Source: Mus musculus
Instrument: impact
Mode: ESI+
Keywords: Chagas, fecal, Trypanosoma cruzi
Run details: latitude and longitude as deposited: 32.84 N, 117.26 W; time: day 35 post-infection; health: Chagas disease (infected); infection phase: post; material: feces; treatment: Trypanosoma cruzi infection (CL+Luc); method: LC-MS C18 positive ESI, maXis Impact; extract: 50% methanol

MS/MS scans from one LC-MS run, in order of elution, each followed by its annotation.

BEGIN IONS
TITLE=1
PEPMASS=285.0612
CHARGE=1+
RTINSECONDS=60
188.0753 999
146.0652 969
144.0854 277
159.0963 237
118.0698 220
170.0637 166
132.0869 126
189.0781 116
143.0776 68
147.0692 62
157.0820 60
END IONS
Formula C10H12ClF3N2O2 ([M+H]+), rings plus double bonds: 4. No structure assigned.
Peak formulas, by exact mass: 157.0820 = C9H11F2+ loss of CH2ClFN2O2 | 170.0637 = C8H9FNO2+ loss of C2H4ClF2N

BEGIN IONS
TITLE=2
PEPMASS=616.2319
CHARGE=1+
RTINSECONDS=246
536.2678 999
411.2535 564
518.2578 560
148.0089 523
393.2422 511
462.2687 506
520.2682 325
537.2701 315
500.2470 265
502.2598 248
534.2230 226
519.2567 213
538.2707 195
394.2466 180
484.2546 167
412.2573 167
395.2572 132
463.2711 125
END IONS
C26H43NNaO10S2+; most likely C26H43NO10S2 as [M+Na]+. No structure assigned. Class: Steroids and steroid derivatives. Confidence 0.91.
Peak formulas, by exact mass: 395.2572 = C24H36NaO3+ | 518.2578 = C26H41NNaO6S+ loss of H2O4S | 519.2567 = C26H40NaO9+ loss of H3NOS2 | 536.2678 = C26H43NNaO7S+ loss of SO3

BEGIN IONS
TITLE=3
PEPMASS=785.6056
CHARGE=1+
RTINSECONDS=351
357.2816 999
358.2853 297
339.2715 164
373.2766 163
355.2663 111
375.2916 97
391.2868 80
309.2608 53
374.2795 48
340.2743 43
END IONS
Composition C48H81O8+; not identified further. Class: Steroids and steroid derivatives. Confidence 1.00.
Peak formulas, by exact mass: 309.2608 = C23H33+ | 339.2715 = C24H35O+ | 355.2663 = C24H35O2+ | 357.2816 = C24H37O2+ | 373.2766 = C24H37O3+ | 375.2916 = C24H39O3+ | 391.2868 = C24H39O4+
Possible structures for C24H40O4 [2M+H]+ (probability): Deoxycholic acid, CC(CCC(=O)O)C1CCC2C3CCC4CC(O)CCC4(C)C3CC(O)C12C (0.30) | ChenoDeoxyCholic acid, CC(CCC(=O)O)C1CCC2C3C(O)CC4CC(O)CCC4(C)C3CCC12C (0.13) | Hyodeoxycholic acid, CC(CCC(=O)O)C1CCC2C3CC(O)C4CC(O)CCC4(C)C3CCC12C (0.05) | CC(CCC(=O)O)C1CCC2C3CCC4CC(O)CCC4(C)C3C(O)CC12C (0.04) | 1beta,3alpha-Dihydroxy-5beta-cholan-24-oic Acid, CC(CCC(=O)O)C1CCC2C3CCC4CC(O)CC(O)C4(C)C3CCC12C (0.03) | not listed (0.45)

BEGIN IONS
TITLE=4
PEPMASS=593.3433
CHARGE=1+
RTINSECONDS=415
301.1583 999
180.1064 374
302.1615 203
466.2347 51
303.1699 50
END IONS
C33H45N4O6+; most likely C33H44N4O6 as [M+H]+. No structure assigned. Class: Tetrapyrroles and derivatives. Confidence 0.99.
Peak formulas, by exact mass: 466.2347 = C26H32N3O5+ loss of C7H13NO
Possible structures for C33H44N4O6 [M+H]+ (probability): Urobilinogen, CCC1=C(C)C(Cc2[nH]c(Cc3[nH]c(CC4NC(=O)C(C)=C4CC)c(C)c3CCC(=O)O)c(CCC(=O)O)c2C)NC1=O (0.45) | not listed (0.55)
